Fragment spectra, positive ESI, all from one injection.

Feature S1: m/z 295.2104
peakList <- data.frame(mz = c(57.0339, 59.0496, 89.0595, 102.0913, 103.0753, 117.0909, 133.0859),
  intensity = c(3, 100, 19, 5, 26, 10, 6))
C14H31O6+; most likely C14H30O6 as [M+H]+. No structure assigned. Class: Organooxygen compounds. (p = 0.98). Elutes at 3.0 min.
Candidates for C14H30O6 [M+H]+, with the chance of each: COCCOCCCOCCCOCCOCCOC (in silico), p=0.08 | CC(O)COCC(C)OCCOC(C)COCC(C)O, p=0.06 | CC(O)COC(C)COCCOCC(C)OCC(C)O, p=0.05 | OCCCOCCCOCCCOCCOCCCO (in silico), p=0.03 | other, p=0.78
Annotated peaks: m/z 59.0496 C3H7O+ | m/z 89.0595 C4H9O2+ | m/z 103.0753 C5H11O2+ loss of C9H20O4 | m/z 117.0909 C6H13O2+ loss of C8H18O4 | m/z 133.0859 C6H13O3+ loss of C8H18O3

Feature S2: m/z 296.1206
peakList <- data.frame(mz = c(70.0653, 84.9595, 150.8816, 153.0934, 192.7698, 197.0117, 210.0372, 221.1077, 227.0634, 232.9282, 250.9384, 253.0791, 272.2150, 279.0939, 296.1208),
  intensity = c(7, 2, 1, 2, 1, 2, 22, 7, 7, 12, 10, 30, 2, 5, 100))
c1ccc2c(c1)N=C(N1CCNCC1)c1ccccc1S2; C17H17N3S, [M+H]+. No standard was run. (p = 0.97). Elutes at 3.4 min.
Candidates for C17H17N3S [M+H]+, with the chance of each: c1ccc2c(c1)N=C(N1CCNCC1)c1ccccc1S2, p=0.97 | other, p=0.03
Annotated peaks: m/z 70.0653 C4H8N+ | m/z 210.0372 C13H8NS+ (piece *C1=Nc2ccccc2Sc2ccccc21) | m/z 221.1077 C15H13N2+ loss of C2H5NS | m/z 227.0634 C13H11N2S+ loss of C4H7N | m/z 253.0791 C15H13N2S+ loss of C2H5N | m/z 279.0939 C17H15N2S+ loss of NH3 | m/z 296.1208 C17H18N3S+ (precursor)

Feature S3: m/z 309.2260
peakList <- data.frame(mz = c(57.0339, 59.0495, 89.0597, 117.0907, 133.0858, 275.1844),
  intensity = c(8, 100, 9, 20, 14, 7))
C15H33O6+; most likely C15H32O6 as [M+H]+. No structure assigned. (p = 0.97). Elutes at 3.4 min.
Candidates for C15H32O6 [M+H]+, with the chance of each: PPG (5), CC(O)COC(C)COC(C)COC(C)COC(C)CO, p=0.28 | CC(O)COCC(C)OC(C)COCC(C)OC(C)CO, p=0.08 | CC(O)COC(C)COCC(C)OCC(C)OCC(C)O, p=0.04 | OCCCOCCCOCCCOCCCOCCCO, p=0.03 | other, p=0.57
Annotated peaks: m/z 57.0339 C3H5O+ | m/z 59.0495 C3H7O+ | m/z 89.0597 C4H9O2+ | m/z 117.0907 C6H13O2+ loss of C9H20O4 | m/z 133.0858 C6H13O3+ loss of C9H20O3 | m/z 275.1844 C14H27O5+ loss of CH6O

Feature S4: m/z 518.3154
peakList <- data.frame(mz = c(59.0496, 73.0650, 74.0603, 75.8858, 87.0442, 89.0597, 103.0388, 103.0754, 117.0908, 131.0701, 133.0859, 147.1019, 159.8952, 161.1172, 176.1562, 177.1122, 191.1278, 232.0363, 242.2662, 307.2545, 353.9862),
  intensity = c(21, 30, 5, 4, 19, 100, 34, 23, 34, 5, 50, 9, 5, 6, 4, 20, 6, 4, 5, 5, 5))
C22H48NO12+; most likely C22H44O12 as [M+NH4]+. No structure assigned. (p = 0.93). Elutes at 3.3 min.
Candidates for C22H44O12 [M+NH4]+, with the chance of each: CCOC(=O)COCCOCCOCCOCCOCCOCCOCCOCCOCCO (in silico), p=0.16 | COC(=O)CCOCCOCCOCCOCCOCCOCCOCCOCCOCCO, p=0.04 | other, p=0.80
Annotated peaks: m/z 59.0496 C3H7O+ | m/z 73.0650 C4H9O+ | m/z 87.0442 C4H7O2+ | m/z 89.0597 C4H9O2+ | m/z 103.0388 C4H7O3+ | m/z 103.0754 C5H11O2+ | m/z 117.0908 C6H13O2+ | m/z 131.0701 C6H11O3+ | m/z 133.0859 C6H13O3+ | m/z 147.1019 C7H15O3+ | m/z 161.1172 C8H17O3+ | m/z 177.1122 C8H17O4+ | m/z 191.1278 C9H19O4+

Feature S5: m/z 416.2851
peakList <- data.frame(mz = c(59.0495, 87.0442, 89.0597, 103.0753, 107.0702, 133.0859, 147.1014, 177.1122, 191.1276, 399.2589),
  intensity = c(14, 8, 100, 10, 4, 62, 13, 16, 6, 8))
C18H42NO9+; most likely C18H38O9 as [M+NH4]+. No structure assigned. (p = 0.99). Elutes at 2.9 min.
Candidates for C18H38O9 [M+NH4]+, with the chance of each: CC(O)COC(C)COCCOCCOCCOCCOCCOCCO (in silico), p=0.13 | COCCOCCOCCOCCOCCOCCOCCOCCCO, p=0.05 | COCCOCCOCCOCCOCCOCCOCCOCCOC, p=0.05 | CC(CO)OCC(C)OCCOCCOCCOCCOCCOCCO (in silico), p=0.03 | other, p=0.74
Annotated peaks: m/z 59.0495 C3H7O+ | m/z 87.0442 C4H7O2+ | m/z 89.0597 C4H9O2+ | m/z 103.0753 C5H11O2+ | m/z 133.0859 C6H13O3+ | m/z 147.1014 C7H15O3+ | m/z 177.1122 C8H17O4+ | m/z 191.1276 C9H19O4+ | m/z 399.2589 C18H39O9+ loss of NH3

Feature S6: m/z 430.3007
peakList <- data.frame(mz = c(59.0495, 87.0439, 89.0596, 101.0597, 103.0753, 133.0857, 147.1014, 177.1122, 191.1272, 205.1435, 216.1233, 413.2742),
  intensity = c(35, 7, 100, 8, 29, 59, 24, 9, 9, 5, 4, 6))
C19H44NO9+; most likely C19H40O9 as [M+NH4]+. No structure assigned. (p = 0.96). Elutes at 3.2 min.
Annotated peaks: m/z 59.0495 C3H7O+ | m/z 87.0439 C4H7O2+ | m/z 89.0596 C4H9O2+ | m/z 101.0597 C5H9O2+ | m/z 103.0753 C5H11O2+ | m/z 133.0857 C6H13O3+ | m/z 147.1014 C7H15O3+ | m/z 177.1122 C8H17O4+ | m/z 191.1272 C9H19O4+ | m/z 205.1435 C10H21O4+ | m/z 216.1233 C10H18NO4+ | m/z 413.2742 C19H41O9+ loss of NH3

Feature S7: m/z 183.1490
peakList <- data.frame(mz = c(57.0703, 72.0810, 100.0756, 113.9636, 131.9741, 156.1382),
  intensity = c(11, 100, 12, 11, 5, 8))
Composition C10H19N2O+; not identified further. (p = 1.00). Elutes at 3.2 min.
Annotated peaks: m/z 57.0703 C4H9+ loss of C6H10N2O | m/z 72.0810 C4H10N+ loss of C6H9NO | m/z 100.0756 C5H10NO+ loss of C5H9N | m/z 156.1382 C9H18NO+ loss of HCN

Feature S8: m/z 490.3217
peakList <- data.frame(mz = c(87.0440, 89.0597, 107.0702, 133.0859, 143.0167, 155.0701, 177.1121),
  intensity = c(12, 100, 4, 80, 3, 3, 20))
C21H48NO11+; most likely C21H44O11 as [M+NH4]+. No structure assigned. Class: Organooxygen compounds. (p = 0.99). Elutes at 2.9 min.
Candidates for C21H44O11 [M+NH4]+, with the chance of each: COCCOCCOCCOCCOCCOCCOCCOCCOCCOCCO, p=0.30 | OCCOCCOCCOCCOCCCOCCOCCOCCOCCOCCO (in silico), p=0.03 | CC(O)COCCOCCOCCOCCOCCOCCOCCOCCOCCO, p=0.03 | other, p=0.64
Annotated peaks: m/z 87.0440 C4H7O2+ | m/z 89.0597 C4H9O2+ | m/z 133.0859 C6H13O3+ | m/z 177.1121 C8H17O4+

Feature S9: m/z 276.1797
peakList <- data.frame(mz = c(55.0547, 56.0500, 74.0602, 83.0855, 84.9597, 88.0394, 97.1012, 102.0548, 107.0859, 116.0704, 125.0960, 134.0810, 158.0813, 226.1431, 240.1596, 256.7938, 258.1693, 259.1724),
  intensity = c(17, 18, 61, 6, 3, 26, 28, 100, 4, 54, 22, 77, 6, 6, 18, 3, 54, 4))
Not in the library, but it fragments like a known compound (CCCCCC(O)CC(=O)NC(CCO)C(=O)O) offset by +14.0157 = +CH2. Ion C13H26NO5+, neutral C13H25NO5. Likely change: one more CH2 (methylated form or homolog). The link is tentative. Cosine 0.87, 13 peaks. Elutes at 3.3 min.
Annotated peaks: m/z 55.0547 C4H7+ | m/z 56.0500 C3H6N+ | m/z 74.0602 C3H8NO+ | m/z 83.0855 C6H11+ loss of C7H15NO5 | m/z 88.0394 C3H6NO2+ loss of C10H20O3 | m/z 97.1012 C7H13+ loss of C6H13NO5 | m/z 102.0548 C4H8NO2+ loss of C9H18O3 | m/z 107.0859 C8H11+ loss of C5H15NO5 | m/z 116.0704 C5H10NO2+ loss of C8H16O3 | m/z 125.0960 C8H13O+ loss of C5H13NO4 | m/z 134.0810 C5H12NO3+ loss of C8H14O2 | m/z 158.0813 C7H12NO3+ loss of C6H14O2 | m/z 226.1431 C12H20NO3+ loss of CH6O2 | m/z 240.1596 C13H22NO3+ loss of 2 H2O | m/z 258.1693 C13H24NO4+ loss of H2O

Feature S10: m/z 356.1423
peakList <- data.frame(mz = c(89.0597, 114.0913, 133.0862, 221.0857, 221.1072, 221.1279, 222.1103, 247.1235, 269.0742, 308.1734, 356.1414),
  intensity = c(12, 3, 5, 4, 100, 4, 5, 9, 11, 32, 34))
C19H22N3O2S+; most likely C19H21N3O2S as [M+H]+. No structure assigned. Class: Benzothiazepines. (p = 0.97). Elutes at 3.1 min.
Candidates for C19H21N3O2S [M+H]+, with the chance of each: O=S1c2ccccc2N=C(N2CCN(CCO)CC2)c2ccccc21 (in silico), p=0.22 | other, p=0.78
Annotated peaks: m/z 221.1072 C15H13N2+ loss of C4H9NO2S | m/z 221.1279 C12H17N2O2+ loss of C7H5NS | m/z 247.1235 C17H15N2+ loss of C2H7NO2S | m/z 269.0742 C15H13N2OS+ loss of C4H9NO | m/z 356.1414 C19H22N3O2S+ (precursor)

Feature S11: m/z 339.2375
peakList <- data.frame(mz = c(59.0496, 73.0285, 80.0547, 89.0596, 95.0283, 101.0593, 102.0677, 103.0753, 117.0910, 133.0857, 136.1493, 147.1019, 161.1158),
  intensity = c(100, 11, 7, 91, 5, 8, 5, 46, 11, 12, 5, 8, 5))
C16H35O7+; most likely C16H34O7 as [M+H]+. No structure assigned. (p = 0.97). Elutes at 3.2 min.
Annotated peaks: m/z 59.0496 C3H7O+ | m/z 73.0285 C3H5O2+ | m/z 89.0596 C4H9O2+ | m/z 101.0593 C5H9O2+ | m/z 103.0753 C5H11O2+ | m/z 117.0910 C6H13O2+ | m/z 133.0857 C6H13O3+ | m/z 147.1019 C7H15O3+ loss of C9H20O4

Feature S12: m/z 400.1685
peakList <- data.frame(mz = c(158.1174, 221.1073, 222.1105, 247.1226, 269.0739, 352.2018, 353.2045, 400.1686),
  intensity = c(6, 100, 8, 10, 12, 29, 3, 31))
[M+H]+ of Quetiapine Sulfoxide (C21H25N3O3S); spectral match. c1ccc2c(c1)[S+]([O-])c1ccccc1N=C2N1CCN(CCOCCO)CC1. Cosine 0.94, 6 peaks. Elutes at 3.1 min.
Annotated peaks: m/z 158.1174 C8H16NO2+ | m/z 221.1073 C15H13N2+ loss of C6H13NO3S | m/z 247.1226 C17H15N2+ loss of C4H11NO3S | m/z 269.0739 C15H13N2OS+ loss of C6H13NO2 | m/z 352.2018 C21H26N3O2+ loss of OS | m/z 400.1686 C21H26N3O3S+ (precursor)

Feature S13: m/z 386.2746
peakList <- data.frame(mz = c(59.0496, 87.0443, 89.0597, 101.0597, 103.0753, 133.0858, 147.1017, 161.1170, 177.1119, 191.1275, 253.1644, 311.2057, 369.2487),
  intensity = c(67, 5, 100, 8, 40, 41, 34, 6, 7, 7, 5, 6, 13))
C17H40NO8+; most likely C17H36O8 as [M+NH4]+. No structure assigned. Class: Organooxygen compounds. (p = 0.99). Elutes at 3.0 min.
Annotated peaks: m/z 59.0496 C3H7O+ | m/z 87.0443 C4H7O2+ | m/z 89.0597 C4H9O2+ | m/z 101.0597 C5H9O2+ | m/z 103.0753 C5H11O2+ | m/z 133.0858 C6H13O3+ | m/z 147.1017 C7H15O3+ | m/z 161.1170 C8H17O3+ | m/z 177.1119 C8H17O4+ | m/z 191.1275 C9H19O4+ loss of C8H21NO4 | m/z 253.1644 C11H25O6+ loss of C6H15NO2 | m/z 311.2057 C14H31O7+ loss of C3H9NO | m/z 369.2487 C17H37O8+ loss of NH3

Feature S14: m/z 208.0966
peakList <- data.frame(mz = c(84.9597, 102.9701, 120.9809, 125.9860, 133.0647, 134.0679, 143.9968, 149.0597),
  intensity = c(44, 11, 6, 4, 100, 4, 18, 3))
Composition C11H14NO3+; not identified further. Class: Carboxylic acids and derivatives. (p = 0.99). Elutes at 3.2 min.
Annotated peaks: m/z 133.0647 C9H9O+ loss of C2H5NO2

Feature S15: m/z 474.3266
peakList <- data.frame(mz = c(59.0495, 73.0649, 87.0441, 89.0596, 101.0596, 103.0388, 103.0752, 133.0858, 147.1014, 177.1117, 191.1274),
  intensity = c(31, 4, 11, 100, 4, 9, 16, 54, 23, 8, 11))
C21H48NO10+; most likely C21H44O10 as [M+NH4]+. No structure assigned. (p = 0.99). Elutes at 3.2 min.
Candidates for C21H44O10 [M+NH4]+, with the chance of each: CCOCCOCCOCCOCCOCCOCCOCCOCCOCCOC, p=0.12 | other, p=0.88
Annotated peaks: m/z 59.0495 C3H7O+ | m/z 73.0649 C4H9O+ | m/z 87.0441 C4H7O2+ | m/z 89.0596 C4H9O2+ | m/z 103.0388 C4H7O3+ | m/z 103.0752 C5H11O2+ | m/z 133.0858 C6H13O3+ | m/z 147.1014 C7H15O3+ | m/z 177.1117 C8H17O4+ | m/z 191.1274 C9H19O4+

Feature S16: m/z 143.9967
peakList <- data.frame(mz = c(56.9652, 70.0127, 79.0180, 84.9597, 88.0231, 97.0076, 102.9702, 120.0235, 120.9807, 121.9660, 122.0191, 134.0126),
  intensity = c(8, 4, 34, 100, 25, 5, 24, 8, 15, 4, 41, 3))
No confident match or formula. Elutes at 2.9 min.

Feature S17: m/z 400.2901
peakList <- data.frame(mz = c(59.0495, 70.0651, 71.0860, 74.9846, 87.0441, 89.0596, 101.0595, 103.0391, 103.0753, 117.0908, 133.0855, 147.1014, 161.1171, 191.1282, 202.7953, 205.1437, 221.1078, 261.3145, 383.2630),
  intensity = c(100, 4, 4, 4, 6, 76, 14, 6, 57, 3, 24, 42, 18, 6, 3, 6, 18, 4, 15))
C18H42NO8+; most likely C18H38O8 as [M+NH4]+. No structure assigned. (p = 0.99). Elutes at 3.3 min.
Annotated peaks: m/z 59.0495 C3H7O+ | m/z 71.0860 C5H11+ | m/z 87.0441 C4H7O2+ | m/z 89.0596 C4H9O2+ | m/z 101.0595 C5H9O2+ | m/z 103.0391 C4H7O3+ | m/z 103.0753 C5H11O2+ | m/z 133.0855 C6H13O3+ | m/z 147.1014 C7H15O3+ | m/z 161.1171 C8H17O3+ | m/z 191.1282 C9H19O4+ | m/z 205.1437 C10H21O4+ loss of C8H21NO4 | m/z 383.2630 C18H39O8+ loss of NH3

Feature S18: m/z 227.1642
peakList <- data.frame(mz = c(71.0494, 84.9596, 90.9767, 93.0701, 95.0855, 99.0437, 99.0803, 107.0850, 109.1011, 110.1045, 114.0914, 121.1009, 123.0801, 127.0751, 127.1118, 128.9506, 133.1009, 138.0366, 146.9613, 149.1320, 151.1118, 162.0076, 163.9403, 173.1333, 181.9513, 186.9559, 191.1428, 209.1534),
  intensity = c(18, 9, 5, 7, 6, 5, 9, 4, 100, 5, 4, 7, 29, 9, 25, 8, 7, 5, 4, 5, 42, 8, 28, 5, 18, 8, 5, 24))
Composition C13H23O3+; not identified further. (p = 1.00). Elutes at 2.9 min.
Annotated peaks: m/z 71.0494 C4H7O+ loss of C9H16O2 | m/z 93.0701 C7H9+ loss of C6H14O3 | m/z 95.0855 C7H11+ loss of C6H12O3 | m/z 99.0437 C5H7O2+ loss of C8H16O | m/z 99.0803 C6H11O+ loss of C7H12O2 | m/z 107.0850 C8H11+ loss of C5H12O3 | m/z 109.1011 C8H13+ loss of C5H10O3 | m/z 121.1009 C9H13+ loss of C4H10O3 | m/z 123.0801 C8H11O+ loss of C5H12O2 | m/z 127.0751 C7H11O2+ loss of C6H12O | m/z 127.1118 C8H15O+ loss of C5H8O2 | m/z 133.1009 C10H13+ loss of C3H10O3 | m/z 149.1320 C11H17+ loss of C2H6O3 | m/z 151.1118 C10H15O+ loss of C3H8O2 | m/z 173.1333 C13H17+ loss of 3 H2O | m/z 191.1428 C13H19O+ loss of 2 H2O | m/z 209.1534 C13H21O2+ loss of H2O

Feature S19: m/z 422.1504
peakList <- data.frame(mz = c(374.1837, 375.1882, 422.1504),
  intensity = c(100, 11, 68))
Quetiapine Sulfoxide, [O-][S+]1c2ccccc2N=C(N2CCN(CCOCCO)CC2)c2ccccc21; C21H25N3O3S, [M+Na]+. No standard was run. Another ion of the same compound would help confirm this. (p = 0.92). Elutes at 3.1 min.
Annotated peaks: m/z 374.1837 C21H25N3NaO2+ loss of OS | m/z 422.1504 C21H25N3NaO3S+ (precursor)

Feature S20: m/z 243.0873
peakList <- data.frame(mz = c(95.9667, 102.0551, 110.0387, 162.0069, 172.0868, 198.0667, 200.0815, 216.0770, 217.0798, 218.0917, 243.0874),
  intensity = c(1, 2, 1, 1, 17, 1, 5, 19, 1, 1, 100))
lumichrome, Cc1cc2nc3[nH]c(=O)[nH]c(=O)c3nc2cc1C; C12H10N4O2, [M+H]+. No standard was run. (p = 0.94). Elutes at 3.2 min.
Candidates for C12H10N4O2 [M+H]+, with the chance of each: lumichrome, Cc1cc2nc3[nH]c(=O)[nH]c(=O)c3nc2cc1C, p=0.94 | other, p=0.06
Annotated peaks: m/z 172.0868 C10H10N3+ loss of C2HNO2 | m/z 198.0667 C11H8N3O+ loss of CH3NO | m/z 200.0815 C11H10N3O+ loss of HNCO | m/z 216.0770 C11H10N3O2+ loss of HCN | m/z 243.0874 C12H11N4O2+ (precursor)

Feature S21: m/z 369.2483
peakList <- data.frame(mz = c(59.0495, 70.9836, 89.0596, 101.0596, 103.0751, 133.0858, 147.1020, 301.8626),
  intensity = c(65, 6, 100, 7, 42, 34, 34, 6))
C17H37O8+; most likely C17H36O8 as [M+H]+. No structure assigned. Class: Organooxygen compounds. (p = 0.98). Elutes at 3.0 min.
Annotated peaks: m/z 59.0495 C3H7O+ | m/z 89.0596 C4H9O2+ | m/z 101.0596 C5H9O2+ | m/z 103.0751 C5H11O2+ | m/z 133.0858 C6H13O3+ | m/z 147.1020 C7H15O3+

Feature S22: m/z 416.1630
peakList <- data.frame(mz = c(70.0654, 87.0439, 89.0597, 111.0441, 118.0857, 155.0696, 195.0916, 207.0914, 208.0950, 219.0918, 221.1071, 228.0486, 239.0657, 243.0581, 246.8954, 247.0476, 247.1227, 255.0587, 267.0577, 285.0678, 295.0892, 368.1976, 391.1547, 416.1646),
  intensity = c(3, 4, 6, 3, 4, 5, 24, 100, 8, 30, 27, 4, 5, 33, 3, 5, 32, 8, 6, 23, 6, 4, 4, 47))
C21H26N3O4S+; most likely C21H25N3O4S as [M+H]+. No structure assigned. (p = 0.95). Elutes at 3.3 min.
Candidates for C21H25N3O4S [M+H]+, with the chance of each: O=S1(=O)c2ccccc2N=C(N2CCN(CCOCCO)CC2)c2ccccc21, p=0.15 | O=S1c2ccccc2N=C(N2CC[N+]([O-])(CCOCCO)CC2)c2ccccc21 (in silico), p=0.13 | other, p=0.72
Annotated peaks: m/z 155.0696 C8H11O3+ | m/z 195.0916 C13H11N2+ | m/z 207.0914 C14H11N2+ | m/z 219.0918 C15H11N2+ loss of C6H15NO4S | m/z 221.1071 C15H13N2+ loss of C6H13NO4S | m/z 228.0486 C13H10NOS+ loss of C8H16N2O3 | m/z 243.0581 C13H11N2OS+ loss of C8H15NO3 | m/z 247.1227 C17H15N2+ loss of C4H11NO4S | m/z 255.0587 C14H11N2OS+ loss of C7H15NO3 | m/z 267.0577 C15H11N2OS+ loss of C6H15NO3 | m/z 285.0678 C15H13N2O2S+ loss of C6H13NO2 | m/z 295.0892 C17H15N2OS+ loss of C4H11NO3 | m/z 368.1976 C21H26N3O3+ loss of OS | m/z 416.1646 C21H26N3O4S+ (precursor)

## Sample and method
Organism: Homo sapiens
MS platform: Q Exactive
Preparation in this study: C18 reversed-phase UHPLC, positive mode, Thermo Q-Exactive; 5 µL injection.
This injection: method: C18 reversed-phase, positive mode, Q Exactive; time: 19:00
Title: SEED - - part 1 Jan 2018
Tags: SEED, Human
Accession: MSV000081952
